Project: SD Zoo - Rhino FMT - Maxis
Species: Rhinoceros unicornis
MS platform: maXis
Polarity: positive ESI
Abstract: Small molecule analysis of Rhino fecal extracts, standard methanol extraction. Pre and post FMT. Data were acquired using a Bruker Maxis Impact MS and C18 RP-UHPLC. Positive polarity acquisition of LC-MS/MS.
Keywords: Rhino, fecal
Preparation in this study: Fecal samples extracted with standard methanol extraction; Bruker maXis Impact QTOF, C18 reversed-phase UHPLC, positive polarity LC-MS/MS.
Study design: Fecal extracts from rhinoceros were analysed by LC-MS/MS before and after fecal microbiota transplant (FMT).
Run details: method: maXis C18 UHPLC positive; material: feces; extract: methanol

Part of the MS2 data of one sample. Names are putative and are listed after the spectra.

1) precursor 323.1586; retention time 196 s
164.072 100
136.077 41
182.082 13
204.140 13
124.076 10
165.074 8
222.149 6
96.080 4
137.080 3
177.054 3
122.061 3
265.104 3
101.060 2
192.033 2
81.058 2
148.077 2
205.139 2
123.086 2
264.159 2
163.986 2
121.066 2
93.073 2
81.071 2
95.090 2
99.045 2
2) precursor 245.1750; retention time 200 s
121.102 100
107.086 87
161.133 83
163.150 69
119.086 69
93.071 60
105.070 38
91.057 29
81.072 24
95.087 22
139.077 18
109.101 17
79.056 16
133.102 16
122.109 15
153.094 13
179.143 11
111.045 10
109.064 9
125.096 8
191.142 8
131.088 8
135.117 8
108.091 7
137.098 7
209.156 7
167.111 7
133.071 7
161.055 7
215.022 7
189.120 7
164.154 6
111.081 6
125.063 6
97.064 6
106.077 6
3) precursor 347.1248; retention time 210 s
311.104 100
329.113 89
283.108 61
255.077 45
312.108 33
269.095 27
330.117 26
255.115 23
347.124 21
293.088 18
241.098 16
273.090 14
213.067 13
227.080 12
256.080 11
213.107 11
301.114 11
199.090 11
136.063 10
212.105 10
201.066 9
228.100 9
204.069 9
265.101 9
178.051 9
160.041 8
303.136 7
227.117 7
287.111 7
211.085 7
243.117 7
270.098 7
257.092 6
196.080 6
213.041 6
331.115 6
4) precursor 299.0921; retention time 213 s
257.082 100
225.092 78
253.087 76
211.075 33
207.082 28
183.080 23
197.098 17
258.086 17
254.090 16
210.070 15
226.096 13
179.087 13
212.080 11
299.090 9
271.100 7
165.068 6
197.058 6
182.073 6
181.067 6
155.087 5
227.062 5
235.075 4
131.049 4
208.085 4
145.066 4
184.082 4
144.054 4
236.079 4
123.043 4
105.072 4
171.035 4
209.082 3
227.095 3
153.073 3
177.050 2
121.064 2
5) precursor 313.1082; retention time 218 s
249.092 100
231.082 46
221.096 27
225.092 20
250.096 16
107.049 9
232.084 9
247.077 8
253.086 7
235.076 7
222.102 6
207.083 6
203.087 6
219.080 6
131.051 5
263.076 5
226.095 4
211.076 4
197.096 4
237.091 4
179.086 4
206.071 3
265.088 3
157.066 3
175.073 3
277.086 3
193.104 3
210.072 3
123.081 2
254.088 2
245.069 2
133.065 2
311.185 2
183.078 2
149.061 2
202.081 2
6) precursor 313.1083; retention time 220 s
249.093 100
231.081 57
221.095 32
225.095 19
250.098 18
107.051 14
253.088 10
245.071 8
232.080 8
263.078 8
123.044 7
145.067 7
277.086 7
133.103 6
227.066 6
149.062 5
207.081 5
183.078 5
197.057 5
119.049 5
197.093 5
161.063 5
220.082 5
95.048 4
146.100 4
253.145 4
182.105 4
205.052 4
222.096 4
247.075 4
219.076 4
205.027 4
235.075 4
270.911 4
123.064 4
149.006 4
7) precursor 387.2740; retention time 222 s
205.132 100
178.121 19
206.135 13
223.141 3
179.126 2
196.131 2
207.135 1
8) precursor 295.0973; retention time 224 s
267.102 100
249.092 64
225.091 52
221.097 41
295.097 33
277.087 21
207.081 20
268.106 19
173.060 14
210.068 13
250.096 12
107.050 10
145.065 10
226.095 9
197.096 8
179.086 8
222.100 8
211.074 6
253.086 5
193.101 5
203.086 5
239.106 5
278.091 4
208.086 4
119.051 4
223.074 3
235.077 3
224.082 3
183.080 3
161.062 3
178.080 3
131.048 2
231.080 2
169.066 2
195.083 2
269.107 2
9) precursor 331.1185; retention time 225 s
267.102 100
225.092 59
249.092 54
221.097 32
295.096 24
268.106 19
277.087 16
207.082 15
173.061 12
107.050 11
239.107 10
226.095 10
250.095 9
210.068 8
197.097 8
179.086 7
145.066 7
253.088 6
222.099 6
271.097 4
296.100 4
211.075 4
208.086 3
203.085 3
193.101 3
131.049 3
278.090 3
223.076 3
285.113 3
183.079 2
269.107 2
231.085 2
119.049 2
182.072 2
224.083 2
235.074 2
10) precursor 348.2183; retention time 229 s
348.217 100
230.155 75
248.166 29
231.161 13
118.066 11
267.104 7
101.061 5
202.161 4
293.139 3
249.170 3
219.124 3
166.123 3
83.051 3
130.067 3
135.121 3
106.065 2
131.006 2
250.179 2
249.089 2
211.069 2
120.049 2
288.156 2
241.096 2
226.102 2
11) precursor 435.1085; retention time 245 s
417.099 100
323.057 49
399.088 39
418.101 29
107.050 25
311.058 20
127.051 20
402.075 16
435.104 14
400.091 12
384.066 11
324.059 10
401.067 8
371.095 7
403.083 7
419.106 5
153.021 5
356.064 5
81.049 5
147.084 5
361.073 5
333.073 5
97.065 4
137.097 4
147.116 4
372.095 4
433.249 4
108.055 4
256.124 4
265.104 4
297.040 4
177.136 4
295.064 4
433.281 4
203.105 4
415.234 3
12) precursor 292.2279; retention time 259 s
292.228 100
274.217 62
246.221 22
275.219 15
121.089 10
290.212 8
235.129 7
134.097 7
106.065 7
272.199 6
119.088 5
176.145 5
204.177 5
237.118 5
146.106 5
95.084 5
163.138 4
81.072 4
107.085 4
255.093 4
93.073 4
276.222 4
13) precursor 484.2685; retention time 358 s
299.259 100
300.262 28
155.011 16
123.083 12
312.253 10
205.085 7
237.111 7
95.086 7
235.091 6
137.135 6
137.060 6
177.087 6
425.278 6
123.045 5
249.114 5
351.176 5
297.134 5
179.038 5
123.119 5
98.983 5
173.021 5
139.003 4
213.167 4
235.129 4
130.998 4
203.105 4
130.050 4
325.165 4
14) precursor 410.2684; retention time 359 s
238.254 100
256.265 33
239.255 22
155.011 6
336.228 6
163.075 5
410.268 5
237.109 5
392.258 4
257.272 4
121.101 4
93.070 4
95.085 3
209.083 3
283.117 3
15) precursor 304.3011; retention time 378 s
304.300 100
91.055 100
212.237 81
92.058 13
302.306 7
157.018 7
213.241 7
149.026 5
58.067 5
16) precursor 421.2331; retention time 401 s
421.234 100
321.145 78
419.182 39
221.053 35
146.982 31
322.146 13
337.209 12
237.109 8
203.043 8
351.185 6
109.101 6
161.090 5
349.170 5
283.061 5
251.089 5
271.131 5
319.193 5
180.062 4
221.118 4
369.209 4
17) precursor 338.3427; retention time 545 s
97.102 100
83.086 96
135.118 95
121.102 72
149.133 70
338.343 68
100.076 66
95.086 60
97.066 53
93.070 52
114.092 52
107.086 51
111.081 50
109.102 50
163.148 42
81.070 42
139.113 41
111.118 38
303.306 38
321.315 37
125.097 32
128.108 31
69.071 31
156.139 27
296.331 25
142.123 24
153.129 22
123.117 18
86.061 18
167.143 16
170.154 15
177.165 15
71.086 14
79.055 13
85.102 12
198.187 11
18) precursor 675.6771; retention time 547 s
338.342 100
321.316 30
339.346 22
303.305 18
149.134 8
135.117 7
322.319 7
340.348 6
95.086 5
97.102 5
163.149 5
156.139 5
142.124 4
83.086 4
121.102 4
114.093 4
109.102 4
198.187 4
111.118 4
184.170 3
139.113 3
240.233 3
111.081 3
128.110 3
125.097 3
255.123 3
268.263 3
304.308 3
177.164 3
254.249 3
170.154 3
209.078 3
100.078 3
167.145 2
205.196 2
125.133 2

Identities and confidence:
1 (323.1586): The ion is C16H23N2O5+.
Annotated peaks: 222.149 C13H20NO2+ loss of C3H3NO3 | 204.140 C13H18NO+ loss of C3H5NO4 | 182.082 C9H12NO3+ loss of C7H11NO2 | 164.072 C9H10NO2+ loss of C7H13NO3 | 136.077 C8H10NO+ loss of C8H13NO4 | 124.076 C7H10NO+ loss of C9H13NO4 | 96.080 C6H10N+
2 (245.1750): Likely formula C13H24O4 ([M+H]+, ion C13H25O4+). Class: Prenol lipids.
Annotated peaks: 209.156 C13H21O2+ loss of 2 H2O | 191.142 C13H19O+ loss of 3 H2O | 179.143 C12H19O+ loss of CH6O3 | 163.150 C12H19+ loss of CH6O4 | 161.133 C12H17+ loss of CH8O4 | 135.117 C10H15+ loss of C3H10O4 | 133.102 C10H13+ loss of C3H12O4 | 131.088 C10H11+ loss of C3H14O4 | 125.096 C8H13O+ loss of C5H12O3 | 121.102 C9H13+ loss of C4H12O4 | 119.086 C9H11+ loss of C4H14O4 | 111.081 C7H11O+ loss of C6H14O3 | 111.045 C6H7O2+ loss of C7H18O2 | 109.101 C8H13+ loss of C5H12O4 | 109.064 C7H9O+ loss of C6H16O3 | 107.086 C8H11+ loss of C5H14O4 | 105.070 C8H9+ loss of C5H16O4 | 97.064 C6H9O+ loss of C7H16O3 | 95.087 C7H11+ loss of C6H14O4 | 93.071 C7H9+ loss of C6H16O4 | 81.072 C6H9+ loss of C7H16O4 | 79.056 C6H7+ loss of C7H18O4
3 (347.1248): Likely formula C17H18N2O6 ([M+H]+, ion C17H19N2O6+).
Annotated peaks: 347.124 C17H19N2O6+ precursor | 329.113 C17H17N2O5+ loss of H2O | 311.104 C17H15N2O4+ loss of 2 H2O | 303.136 C16H19N2O4+ loss of CO2 | 283.108 C16H15N2O3+ loss of CH2O2 + H2O | 273.090 C14H13N2O4+ loss of C3H6O2 | 269.095 C15H13N2O3+ loss of C2H6O3 | 265.101 C16H13N2O2+ loss of CH6O4 | 257.092 C14H13N2O3+ loss of C3H6O3 | 255.115 C15H15N2O2+ loss of C2H4O4 | 255.077 C14H11N2O3+ loss of C3H8O3 | 241.098 C14H13N2O2+ loss of C3H6O4 | 213.067 C12H9N2O2+ loss of C5H10O4 | 213.041 C9H9O6+ loss of C8H10N2 | 201.066 C11H9N2O2+ loss of C6H10O4 | 178.051 C9H8NO3+ loss of C8H11NO3 | 160.041 C9H6NO2+ loss of C8H13NO4
4 (299.0921): The ion is C17H15O5+.
Annotated peaks: 299.090 C17H15O5+ precursor | 271.100 C16H15O4+ loss of CO | 257.082 C15H13O4+ loss of C2H2O | 253.087 C16H13O3+ loss of CH2O2 | 235.075 C16H11O2+ loss of CH2O2 + H2O | 225.092 C15H13O2+ loss of C2H2O3 | 211.075 C14H11O2+ loss of C3H4O3 | 207.082 C15H11O+ loss of C2H4O4 | 197.098 C14H13O+ loss of C3H2O4 | 183.080 C13H11O+ loss of C4H4O4 | 181.067 C13H9O+ loss of C4H6O4 | 179.087 C14H11+ loss of C3H4O5 | 155.087 C12H11+ loss of C5H4O5 | 145.066 C10H9O+ loss of C7H6O4 | 131.049 C9H7O+ loss of C8H8O4
5 (313.1082): Likely formula C18H16O5 ([M+H]+, ion C18H17O5+).
Annotated peaks: 253.086 C16H13O3+ loss of C2H4O2 | 249.092 C17H13O2+ loss of CH2O2 + H2O | 247.077 C17H11O2+ loss of CH6O3 | 235.076 C16H11O2+ loss of C2H6O3 | 231.082 C17H11O+ loss of CH6O4 | 225.092 C15H13O2+ loss of C3H4O3 | 221.096 C16H13O+ loss of C2H4O4 | 219.080 C16H11O+ loss of C2H6O4 | 211.076 C14H11O2+ loss of C4H6O3 | 207.083 C15H11O+ loss of C3H6O4 | 203.087 C16H11+ loss of C2H6O5 | 131.051 C9H7O+ loss of C9H10O4 | 107.049 C7H7O+
6 (313.1083): Likely formula C18H16O5 ([M+H]+, ion C18H17O5+).
Annotated peaks: 277.086 C18H13O3+ loss of 2 H2O | 253.088 C16H13O3+ loss of C2H4O2 | 249.093 C17H13O2+ loss of CH2O2 + H2O | 247.075 C17H11O2+ loss of CH6O3 | 231.081 C17H11O+ loss of CH6O4 | 221.095 C16H13O+ loss of C2H4O4 | 207.081 C15H11O+ loss of C3H6O4 | 205.052 C11H9O4+ loss of C7H8O | 149.062 C9H9O2+ loss of C9H8O3 | 145.067 C10H9O+ loss of C8H8O4 | 133.103 C10H13+ loss of C8H4O5 | 119.049 C8H7O+ loss of C10H10O4 | 107.051 C7H7O+ | 95.048 C6H7O+
7 (387.2740): The ion is C20H36N4NaO2+.
Annotated peaks: 205.132 C10H18N2NaO+ loss of C10H18N2O | 178.121 C9H17NNaO+
8 (295.0973): The ion is C18H15O4+.
Annotated peaks: 295.097 C18H15O4+ precursor | 277.087 C18H13O3+ loss of H2O | 267.102 C17H15O3+ loss of CO | 253.086 C16H13O3+ loss of C2H2O | 249.092 C17H13O2+ loss of CH2O2 | 239.106 C16H15O2+ loss of C2O2 | 225.091 C15H13O2+ loss of C3H2O2 | 221.097 C16H13O+ loss of C2H2O3 | 207.081 C15H11O+ loss of C3H4O3 | 203.086 C16H11+ loss of C2H4O4 | 197.096 C14H13O+ loss of C4H2O3 | 193.101 C15H13+ loss of C3H2O4 | 179.086 C14H11+ loss of C4H4O4 | 173.060 C11H9O2+ loss of C7H6O2 | 145.065 C10H9O+ loss of C8H6O3 | 107.050 C7H7O+ loss of C11H8O3
9 (331.1185): Likely formula C18H18O6 ([M+H]+, ion C18H19O6+).
Annotated peaks: 295.096 C18H15O4+ loss of 2 H2O | 277.087 C18H13O3+ loss of 3 H2O | 271.097 C16H15O4+ loss of C2H4O2 | 267.102 C17H15O3+ loss of CH2O2 + H2O | 253.088 C16H13O3+ loss of C2H6O3 | 249.092 C17H13O2+ loss of CH6O4 | 239.107 C16H15O2+ loss of C2H4O4 | 225.092 C15H13O2+ loss of C3H6O4 | 221.097 C16H13O+ loss of C2H6O5 | 211.075 C14H11O2+ loss of C4H8O4 | 207.082 C15H11O+ loss of C3H8O5 | 197.097 C14H13O+ loss of C4H6O5 | 179.086 C14H11+ loss of C4H8O6 | 173.061 C11H9O2+ loss of C7H10O4 | 145.066 C10H9O+ loss of C8H10O5 | 107.050 C7H7O+
10 (348.2183): The ion is C20H30NO4+.
Annotated peaks: 348.217 C20H30NO4+ precursor | 248.166 C15H22NO2+ loss of C5H8O2 | 231.161 C12H23O4+ loss of C8H7N | 230.155 C15H20NO+ loss of C5H10O3 | 202.161 C14H20N+ loss of C6H10O4 | 166.123 C10H16NO+ loss of C10H14O3 | 118.066 C8H8N+ | 101.061 C5H9O2+
11 (435.1085): Likely formula C24H18O8 ([M+H]+, ion C24H19O8+).
Annotated peaks: 417.099 C24H17O7+ loss of H2O | 403.083 C23H15O7+ loss of CH4O | 401.067 C23H13O7+ loss of CH6O | 399.088 C24H15O6+ loss of 2 H2O | 371.095 C23H15O5+ loss of CH2O2 + H2O | 361.073 C21H13O6+ loss of C3H6O2 | 323.057 C18H11O6+ loss of C6H8O2 | 311.058 C17H11O6+ loss of C7H8O2 | 107.050 C7H7O+ | 97.065 C6H9O+
12 (292.2279): Likely formula C18H29NO2 ([M+H]+, ion C18H30NO2+).
Annotated peaks: 292.228 C18H30NO2+ precursor | 274.217 C18H28NO+ loss of H2O | 246.221 C17H28N+ loss of CH2O2 | 204.177 C14H22N+ loss of C4H8O2 | 176.145 C12H18N+ loss of C6H12O2 | 134.097 C9H12N+ loss of C9H18O2 | 119.088 C9H11+ loss of C9H19NO2 | 107.085 C8H11+ loss of C10H19NO2 | 106.065 C7H8N+ loss of C11H22O2 | 81.072 C6H9+
13 (484.2685): The ion is C21H43NO9P+.
Annotated peaks: 351.176 C19H28O4P+ loss of C2H15NO5 | 312.253 C18H34NO3+ loss of C3H9O6P | 299.259 C18H35O3+ loss of C3H8NO6P | 249.114 C14H17O4+ | 213.167 C16H21+ | 205.085 C12H13O3+ | 173.021 C3H10O6P+ | 155.011 C3H8O5P+ | 137.060 C8H9O2+ | 123.083 C8H11O+ | 98.983 H4O4P+ | 95.086 C7H11+
14 (410.2684): [M+H]+ of LPE O-14:1, C19H40NO6P.
Annotated peaks: 410.268 C19H41NO6P+ precursor | 392.258 C19H39NO5P+ loss of H2O | 336.228 C16H35NO4P+ loss of C3H6O2 | 256.265 C16H34NO+ loss of C3H7O5P | 238.254 C16H32N+ loss of C3H9O6P | 163.075 C10H11O2+ | 155.011 C3H8O5P+
15 (304.3011): Benzododecinium, CCCCCCCCCCCC[N+](C)(C)Cc1ccccc1 or a close isomer (C21H38N, [M]+). Class: Benzene and substituted derivatives.
Annotated peaks: 304.300 C21H38N+ precursor | 212.237 C14H30N+ loss of C7H8 | 91.055 C7H7+
Candidates for C21H38N [M]+, with the chance of each: Benzododecinium, CCCCCCCCCCCC[N+](C)(C)Cc1ccccc1 (0.94) | none of these (0.06)
16 (421.2331): Likely formula C18H39O7P ([M+Na]+, ion C18H39NaO7P+). Class: Organic phosphoric acids and derivatives.
Annotated peaks: 421.234 C18H39NaO7P+ precursor | 369.209 C16H34O7P+ loss of C2H5Na | 321.145 C12H27NaO6P+ loss of C6H12O | 146.982 C2H5NaO4P+
Candidates for C18H39O7P [M+Na]+, with the chance of each: Tri(butoxyethyl)phosphate, CCCCOCCOP(=O)(OCCOCCCC)OCCOCCCC (0.16) | none of these (0.84)
17 (338.3427): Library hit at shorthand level: FA 22:1 amide | C22H43NO | [M+H]+. The chain is known only by its carbons and double bonds. (fatty acid amide).
Annotated peaks: 338.343 C22H44NO+ precursor | 321.315 C22H41O+ loss of NH3 | 303.306 C22H39+ loss of H2O + NH3 | 198.187 C12H24NO+ loss of C10H20 | 177.165 C13H21+ loss of C9H23NO | 170.154 C10H20NO+ loss of C12H24 | 167.143 C11H19O+ loss of C11H25N | 163.148 C12H19+ loss of C10H25NO | 156.139 C9H18NO+ loss of C13H26 | 153.129 C10H17O+ loss of C12H27N | 149.133 C11H17+ loss of C11H27NO | 142.123 C8H16NO+ loss of C14H28 | 139.113 C9H15O+ loss of C13H29N | 135.118 C10H15+ | 128.108 C7H14NO+ | 125.097 C8H13O+ | 123.117 C9H15+ | 121.102 C9H13+ | 114.092 C6H12NO+ | 111.118 C8H15+ | 111.081 C7H11O+ | 109.102 C8H13+ | 107.086 C8H11+ | 100.076 C5H10NO+ | 97.102 C7H13+ | 97.066 C6H9O+ | 95.086 C7H11+ | 93.070 C7H9+ | 86.061 C4H8NO+ | 85.102 C6H13+ | 83.086 C6H11+ | 81.070 C6H9+ | 71.086 C5H11+ | 69.071 C5H9+
18 (675.6771): The ion is C44H87N2O2+.
Annotated peaks: 338.342 C22H44NO+ | 321.316 C22H41O+ | 163.149 C12H19+ | 156.139 C9H18NO+ | 149.134 C11H17+ | 142.124 C8H16NO+ | 135.117 C10H15+ | 97.102 C7H13+ | 95.086 C7H11+ | 83.086 C6H11+
